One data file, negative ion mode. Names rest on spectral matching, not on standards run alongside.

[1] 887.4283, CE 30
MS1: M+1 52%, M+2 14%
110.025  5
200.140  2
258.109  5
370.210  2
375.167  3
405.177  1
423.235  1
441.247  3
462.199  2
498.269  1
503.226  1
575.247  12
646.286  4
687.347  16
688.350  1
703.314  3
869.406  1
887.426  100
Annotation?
Unassigned. Observed at 204 s.

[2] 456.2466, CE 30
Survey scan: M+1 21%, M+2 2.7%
110.025  100 C5H4NO2-
111.028  16
116.072  61 C5H10NO2-
117.075  12
128.035  10 C5H6NO3-
169.098  20 C8H13N2O2-
173.094  9 C7H13N2O3-
184.073  9 C7H10N3O3-
186.124  13 C8H16N3O2-
187.109  7 C8H15N2O3-
224.140  8 C11H18N3O2-
228.135  11 C10H18N3O3-
241.119  7 C11H17N2O4-
242.151  62 C11H20N3O3-
243.154  45
286.141  70 C12H20N3O5-
287.144  50
456.246  61 C20H34N5O7- precursor
What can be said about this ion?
Ion C20H34N5O7-, likely [M-H]- of C20H35N5O7; structure open. Class: Carboxylic acids and derivatives. (p = 0.94). Observed at 204 s.

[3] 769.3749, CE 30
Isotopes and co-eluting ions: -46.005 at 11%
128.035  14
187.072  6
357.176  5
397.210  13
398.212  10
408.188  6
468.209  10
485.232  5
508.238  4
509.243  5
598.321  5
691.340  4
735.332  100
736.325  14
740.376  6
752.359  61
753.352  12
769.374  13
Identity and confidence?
No annotation. Observed at 205 s.

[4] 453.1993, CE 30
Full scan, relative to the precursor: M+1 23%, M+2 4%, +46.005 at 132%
116.072  9 C5H10NO2-
127.051  5 C5H7N2O2-
128.035  82 C5H6NO3-
166.087  3
183.114  19 C9H15N2O2-
213.125  2
227.104  100 C10H15N2O4-
239.067  2
245.114  4 C10H17N2O5-
453.197  8 C20H29N4O8- precursor
Annotation?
Ion C20H29N4O8-, likely [M-H]- of C20H30N4O8; structure open. Class: Polypeptides. (p = 1.00). Observed at 205 s.
Ranked candidates for C20H30N4O8 [M-H]-: CC(C)C(NC(=O)C(CCC(=O)O)NC(=O)C1CCCN1C(=O)C1CCC(=O)N1)C(=O)O (in silico) 16% | other 84%

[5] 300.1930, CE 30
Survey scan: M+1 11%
87.056  3
88.040  3
116.072  24 C5H10NO2-
130.087  100 C6H12NO2-
143.119  3
157.135  3
169.098  16 C8H13N2O2-
171.077  5 C7H11N2O3-
183.114  7 C9H15N2O2-
185.166  6 C10H21N2O-
214.157  2
256.203  49 C13H26N3O2- (CO2 lost)
300.193  94 C14H26N3O4- precursor
Annotation?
Composition C14H26N3O4-; not identified further. May be an in-source fragment. (p = 1.00). Observed at 205 s.

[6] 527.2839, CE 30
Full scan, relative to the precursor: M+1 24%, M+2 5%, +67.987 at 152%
87.056  4 C3H7N2O-
110.025  18 C5H4NO2-
116.072  8 C5H10NO2-
127.051  2 C5H7N2O2-
144.078  2 C5H10N3O2-
145.062  1 C5H9N2O3-
152.072  2 C8H10NO2-
173.093  2 C7H13N2O3-
187.073  1 C7H11N2O4-
225.124  2 C11H17N2O3-
240.136  2 C11H18N3O3-
242.151  11 C11H20N3O3-
257.161  4 C11H21N4O3-
286.141  27 C12H20N3O5-
299.172  13 C13H23N4O4-
355.235  1 C17H31N4O4-
399.224  3 C18H31N4O6-
527.284  100 C23H39N6O8- precursor
Annotation?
Ion C23H39N6O8-, likely [M-H]- of C23H40N6O8; structure open. Class: Polypeptides. (p = 0.96). Observed at 206 s.

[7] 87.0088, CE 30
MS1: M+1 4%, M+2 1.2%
41.003  2 C2HO- (CH2O2 lost)
43.019  3 C2H3O- (CO2 lost)
59.014  1 C2H3O2- (CO lost)
87.009  100 C3H3O3- precursor
Identity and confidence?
Composition C3H3O3-; not identified further. (p = 1.00). Observed at 206 s.

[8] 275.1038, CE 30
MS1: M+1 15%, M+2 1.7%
59.014  8 C2H3O2-
71.014  28 C3H3O2-
99.056  6 C4H7N2O-
124.028  14 C5H4N2O2-•
127.052  9 C5H7N2O2-
140.059  14 C6H8N2O2-•
146.061  13 C9H8NO-
166.039  4
170.097  5 C12H12N-
186.093  6 C12H12NO- (C2H3NO3 lost)
188.108  25 C12H14NO- (C2HNO3 lost)
203.083  56 C11H11N2O2- (C3H4O2 lost)
213.103  7 C13H13N2O- (CH2O3 lost)
214.087  6 C13H12NO2- (CH3NO2 lost)
215.083  70 C12H11N2O2- (C2H4O2 lost)
231.114  55 C13H15N2O2- (CO2 lost)
257.093  18 C14H13N2O3- (H2O lost)
275.104  100 C14H15N2O4- precursor
Best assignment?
Composition C14H15N2O4-; not identified further. Class: Carboxylic acids and derivatives. (p = 1.00). Observed at 206 s.

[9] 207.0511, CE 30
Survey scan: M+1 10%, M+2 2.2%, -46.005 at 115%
59.014  29 C2H3O2-
60.982  4
73.029  75 C3H5O2-
101.941  11
133.051  18 C5H9O4- (C2H2O3 lost)
145.931  7
161.046  100 C6H9O5- (CH2O2 lost)
What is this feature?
Composition C7H11O7-; not identified further. (p = 1.00). Observed at 206 s.

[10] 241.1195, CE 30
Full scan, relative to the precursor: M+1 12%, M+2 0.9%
59.014  10 C2H3O2-
71.014  17 C3H3O2-
111.056  4 C5H7N2O-
129.104  4 C6H13N2O-
139.088  7 C7H11N2O-
140.059  2
140.072  2
153.103  3
154.124  10 C9H16NO- (C2HNO3 lost)
155.083  3
168.090  4
169.098  40 C8H13N2O2- (C3H4O2 lost)
179.119  5 C10H15N2O- (CH2O3 lost)
180.103  2
181.098  47 C9H13N2O2- (C2H4O2 lost)
197.130  77 C10H17N2O2- (CO2 lost)
223.108  9 C11H15N2O3- (H2O lost)
241.119  100 C11H17N2O4- precursor
Annotation?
Composition C11H17N2O4-; not identified further. May be an in-source fragment. (p = 1.00). Observed at 207 s.

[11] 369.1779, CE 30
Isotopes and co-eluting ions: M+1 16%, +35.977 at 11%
82.030  5 C4H4NO-
88.041  5 C3H6NO2-
110.025  7 C5H4NO2-
126.020  18 C5H4NO3-
127.051  50 C5H7N2O2-
128.035  13 C5H6NO3-
130.087  44 C6H12NO2-
145.062  9 C5H9N2O3-
173.093  6 C7H13N2O3-
195.078  5 C9H11N2O3-
197.130  9 C10H17N2O2-
208.110  6 C10H14N3O2-
238.083  82 C10H12N3O4-
253.083  17 C11H13N2O5-
254.151  11 C12H20N3O3-
264.172  8 C14H22N3O2-
325.188  19 C15H25N4O4- (CO2 lost)
369.177  100 C16H25N4O6- precursor
Best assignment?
Composition C16H25N4O6-; not identified further. May be an in-source fragment. (p = 0.99). Observed at 207 s.

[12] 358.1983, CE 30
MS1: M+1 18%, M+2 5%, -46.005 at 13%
109.017  25 C5H3NO2-•
114.056  45 C5H8NO2-
116.072  32 C5H10NO2-
127.051  32 C5H7N2O2-
128.035  62 C5H6NO3-
129.103  35 C6H13N2O-
130.087  100 C6H12NO2-
166.088  33 C9H12NO2-
183.115  15 C9H15N2O2-
197.130  15 C10H17N2O2-
210.077  96 C10H12NO4-
212.083  20
226.120  20 C10H16N3O3-
227.103  32 C10H15N2O4-
241.118  27
243.115  18 C14H15N2O2-
296.199  22 C15H26N3O3- (CH2O3 lost)
340.190  51
Identity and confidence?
Composition C16H28N3O6-; not identified further. (p = 1.00). Observed at 207 s.

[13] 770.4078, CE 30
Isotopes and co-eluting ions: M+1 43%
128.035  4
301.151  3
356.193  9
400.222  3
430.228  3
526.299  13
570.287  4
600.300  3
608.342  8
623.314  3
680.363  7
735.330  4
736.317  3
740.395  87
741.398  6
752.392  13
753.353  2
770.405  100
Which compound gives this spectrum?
No confident match or formula. Observed at 208 s.

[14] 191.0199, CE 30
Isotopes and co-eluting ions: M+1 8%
57.035  5 C3H5O-
59.014  4
85.030  26 C4H5O2-
87.009  37 C3H3O3-
102.949  8
111.009  100 C5H3O3- (CH4O4 lost)
129.019  9 C5H5O4- (CH2O3 lost)
130.999  2
146.939  2
173.009  3 C6H5O6- (H2O lost)
191.020  19 C6H7O7- precursor
What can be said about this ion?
[M-H]-, C6H8O7, C(O)(CC(=O)O)(CC(=O)O)C(=O)O, Citric acid [level 2]. Class: Organic acids and derivatives > Carboxylic acids and derivatives. Observed at 208 s.

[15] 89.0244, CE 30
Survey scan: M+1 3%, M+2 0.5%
41.003  1 C2HO- (CH4O2 lost)
43.019  14 C2H3O- (CH2O2 lost)
59.014  1 C2H3O2- (CH2O lost)
71.014  1 C3H3O2- (H2O lost)
87.009  1
89.024  100 C3H5O3- precursor
Best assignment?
Composition C3H5O3-; not identified further. (p = 1.00). Observed at 208 s.

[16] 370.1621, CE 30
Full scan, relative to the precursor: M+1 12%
82.030  6 C4H4NO-
109.077  2
110.025  3
127.051  6 C5H7N2O2-
128.035  100 C5H6NO3-
130.087  17 C6H12NO2-
180.103  11 C10H14NO2-
195.078  4 C9H11N2O3-
197.130  5 C10H17N2O2-
223.109  3
238.083  14 C10H12N3O4-
239.067  29 C10H11N2O5-
241.120  16 C11H17N2O4-
264.171  4
308.162  12 C15H22N3O4- (CH2O3 lost)
352.151  13 C16H22N3O6- (H2O lost)
370.163  5 C16H24N3O7- precursor
Best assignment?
Ion C16H24N3O7-, likely [M-H]- of C16H25N3O7; structure open. (p = 0.99). Observed at 209 s.

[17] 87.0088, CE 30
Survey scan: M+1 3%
41.003  3 C2HO- (CH2O2 lost)
43.019  3 C2H3O- (CO2 lost)
59.014  1 C2H3O2- (CO lost)
87.009  100 C3H3O3- precursor
What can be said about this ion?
Composition C3H3O3-; not identified further. (p = 1.00). Observed at 210 s.

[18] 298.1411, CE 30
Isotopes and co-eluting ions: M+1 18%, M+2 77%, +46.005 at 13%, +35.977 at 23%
70.030  9 C3H4NO-
109.017  9
112.041  8 C5H6NO2-
124.041  9 C6H6NO2-
127.051  7 C5H7N2O2-
130.087  79 C6H12NO2-
136.040  8 C7H6NO2-
141.067  33 C6H9N2O2-
167.046  91 C7H7N2O3-
178.051  41 C9H8NO3-
197.130  18 C10H17N2O2-
210.078  12 C10H12NO4- (C3H8N2O lost)
223.109  8 C11H15N2O3- (C2H5NO2 lost)
236.142  8
253.874  7
254.151  81 C12H20N3O3- (CO2 lost)
280.130  8 C13H18N3O4- (H2O lost)
298.141  100 C13H20N3O5- precursor
What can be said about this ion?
Composition C13H20N3O5-; not identified further. (p = 1.00). Observed at 210 s.

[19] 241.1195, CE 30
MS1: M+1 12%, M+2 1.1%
82.030  6 C4H4NO-
112.040  5 C5H6NO2-
126.092  2
130.087  4
141.103  7 C7H13N2O-
169.099  3
197.130  100 C10H17N2O2- (CO2 lost)
198.133  3
241.119  72 C11H17N2O4- precursor
Which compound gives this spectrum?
Composition C11H17N2O4-; not identified further. Class: Carboxylic acids and derivatives. May be an in-source fragment. (p = 1.00). Observed at 211 s.

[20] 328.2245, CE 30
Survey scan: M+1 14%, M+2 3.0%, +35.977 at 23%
115.088  4
116.072  27 C5H10NO2-
130.087  100 C6H12NO2-
171.150  3
185.165  7 C10H21N2O-
197.129  18 C10H17N2O2-
211.146  3
284.234  47 C15H30N3O2- (CO2 lost)
328.225  96 C16H30N3O4- precursor
What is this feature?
Ion C16H30N3O4-, likely [M-H]- of C16H31N3O4; structure open. (p = 1.00). Observed at 211 s.
Ranked candidates for C16H31N3O4 [M-H]-: Val-Val-Ile, CCC(C)C(NC(=O)C(NC(=O)C(N)C(C)C)C(C)C)C(=O)O 10% | Val-Val-Leu, CC(C)CC(NC(=O)C(NC(=O)C(N)C(C)C)C(C)C)C(=O)O 9% | other 81%

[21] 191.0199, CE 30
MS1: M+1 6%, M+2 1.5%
57.035  4 C3H5O-
85.029  25 C4H5O2-
87.009  37 C3H3O3-
102.949  7
111.009  100 C5H3O3- (CH4O4 lost)
129.019  9 C5H5O4- (CH2O3 lost)
130.998  2 C4H3O5- from *C(O)(CC(=O)O)C(=O)O
146.938  2
173.009  3 C6H5O6- (H2O lost)
191.020  17 C6H7O7- precursor
Which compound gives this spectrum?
[M-H]-, C6H8O7, O=C(O)CC(O)(CC(=O)O)C(=O)O, Citric acid [level 2]. Class: Carboxylic acids and derivatives. Observed at 212 s.

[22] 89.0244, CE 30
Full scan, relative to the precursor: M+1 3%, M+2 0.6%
41.003  2 C2HO- (CH4O2 lost)
43.019  14 C2H3O- (CH2O2 lost)
59.014  1 C2H3O2- (CH2O lost)
71.014  1 C3H3O2- (H2O lost)
87.009  1
89.024  100 C3H5O3- precursor
Annotation?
Composition C3H5O3-; not identified further. (p = 1.00). Observed at 212 s.

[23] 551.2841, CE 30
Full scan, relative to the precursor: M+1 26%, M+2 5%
96.009  9 C4H2NO2-
114.020  38 C4H4NO3-
126.056  7 C6H8NO2-
127.051  50 C5H7N2O2-
131.047  4 C4H7N2O3-
184.109  5 C8H14N3O2-
210.088  18 C9H12N3O3-
227.140  11 C11H19N2O3-
228.099  36 C9H14N3O4-
278.187  13 C15H24N3O2-
322.177  7 C16H24N3O4-
323.173  5 C15H23N4O4-
418.246  12
436.257  100 C21H34N5O5-
437.258  3
507.294  6 C24H39N6O6- (CO2 lost)
533.274  6 C25H37N6O7- (H2O lost)
551.284  91 C25H39N6O8- precursor
What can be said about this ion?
Composition C25H39N6O8-; not identified further. (p = 1.00). Observed at 212 s.

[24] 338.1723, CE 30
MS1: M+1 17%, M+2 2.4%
82.030  5 C4H4NO-
110.025  3
110.061  4
112.040  6 C5H6NO2-
127.051  3
130.087  100 C6H12NO2-
163.088  14 C9H11N2O-
179.046  2
181.098  21 C9H13N2O2-
183.150  5 C10H19N2O-
197.130  22 C10H17N2O2-
227.140  8 C11H19N2O3-
294.182  8 C15H24N3O3- (CO2 lost)
300.193  5
338.172  43 C16H24N3O5- precursor
Annotation?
Ion C16H24N3O5-, likely [M-H]- of C16H25N3O5; structure open. (p = 1.00). Observed at 213 s.

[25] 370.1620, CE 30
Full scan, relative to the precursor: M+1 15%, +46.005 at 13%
114.056  3
127.051  7 C5H7N2O2-
128.035  100 C5H6NO3-
130.088  17 C6H12NO2-
146.047  3
173.115  3
180.104  8 C10H14NO2-
195.077  3
197.132  4
226.942  6
238.084  10 C10H12N3O4-
239.068  16 C10H11N2O5-
241.119  17 C11H17N2O4-
256.203  3
264.173  4
308.159  14
332.127  5
352.153  7
Best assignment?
Ion C16H24N3O7-, likely [M-H]- of C16H25N3O7; structure open. (p = 0.98). Observed at 214 s.

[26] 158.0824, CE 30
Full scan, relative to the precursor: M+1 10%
114.092  22 C6H12NO- (CO2 lost)
115.076  1
116.072  1
130.088  2 C6H12NO2- (CO lost)
158.082  100 C7H12NO3- precursor
What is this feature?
Ion C7H12NO3-, likely [M-H]- of C7H13NO3; structure open. Class: Carboxylic acids and derivatives. (p = 0.99). Observed at 214 s.
Ranked candidates for C7H13NO3 [M-H]-: 2-formamido-4-methylpentanoic acid, CC(C)CC(NC=O)C(=O)O 19% | 2-formamido-3-methylpentanoic acid, CCC(C)C(NC=O)C(=O)O 10% | 3-amino-5-methyl-2-oxohexanoic acid, CC(C)CC(N)C(=O)C(=O)O 9% | 2-[formyl(methyl)amino]pentanoic acid, CCCC(C(=O)O)N(C)C=O 5% | other 57%

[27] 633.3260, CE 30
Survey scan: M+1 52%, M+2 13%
127.051  2
128.035  2
171.077  3
207.077  2
209.130  13 C11H17N2O2-
268.130  10 C12H18N3O4-
276.172  2
320.161  5 C16H22N3O4-
466.269  2
478.267  3
532.276  2
545.310  8 C27H41N6O6- (C3H4O3 lost)
571.326  3
589.299  100 C28H41N6O8- (C2H4O lost)
590.303  6
633.325  8 C30H45N6O9- precursor
Best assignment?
Ion C30H45N6O9-, likely [M-H]- of C30H46N6O9; structure open. Class: Polypeptides. (p = 0.99). Observed at 215 s.
Ranked candidates for C30H46N6O9 [M-H]-: CC(C)CC(NC(=O)C1CCCN1C(=O)C1CCC(=O)N1)C(=O)N1CCCC1C(=O)N1CCCC1C(=O)NC(C(=O)O)C(C)O (in silico) 15% | CCC(C)C(NC(=O)C1CCCN1C(=O)C1CCC(=O)N1)C(=O)N1CCCC1C(=O)N1CCCC1C(=O)NC(C(=O)O)C(C)O (in silico) 7% | other 78%

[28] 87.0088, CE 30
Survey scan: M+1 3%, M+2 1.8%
41.003  2 C2HO- (CH2O2 lost)
43.019  4 C2H3O- (CO2 lost)
54.913  1
87.009  100 C3H3O3- precursor
What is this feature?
Composition C3H3O3-; not identified further. (p = 1.00). Observed at 215 s.

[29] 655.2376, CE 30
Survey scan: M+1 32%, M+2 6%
73.041  8 C2H5N2O-
96.009  25 C4H2NO2-
109.017  34 C5H3NO2-•
110.026  9 C5H4NO2-
128.035  8 C5H6NO3-
146.061  36 C9H8NO-
147.065  8
153.031  19 C6H5N2O3-
154.014  6 C6H4NO4-
220.109  100 C11H14N3O2-
221.113  39
244.061  75 C13H10NO4-
245.065  33
317.126  7 C15H17N4O4-
398.099  16 C19H16N3O7-
399.103  15
619.219  6
620.219  32
What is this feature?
Ion C30H35N6O11-, likely [M-H]- of C30H36N6O11; structure open. Class: Polypeptides. (p = 0.97). Observed at 215 s.
Ranked candidates for C30H36N6O11 [M-H]-: NCC(=O)NC(Cc1ccccc1)C(=O)NC(CC(=O)O)C(=O)NCC(=O)NC(CC(=O)O)C(=O)NC(Cc1ccccc1)C(=O)O (in silico) 21% | other 79%

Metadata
Organism: Lacticaseibacillus casei
Acquired on: Thermo Orbitrap Exploris 120
Preparation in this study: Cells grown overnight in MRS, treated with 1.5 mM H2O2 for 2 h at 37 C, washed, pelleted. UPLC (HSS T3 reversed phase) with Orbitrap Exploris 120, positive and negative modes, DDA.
Time: 2 hours
Dose: 1.5 mM
Method: negative ion mode, reversed phase
Medium: MRS
Genotype: wild type
Treatment: hydrogen peroxide oxidative stress
Material: bacterial cells
Dataset: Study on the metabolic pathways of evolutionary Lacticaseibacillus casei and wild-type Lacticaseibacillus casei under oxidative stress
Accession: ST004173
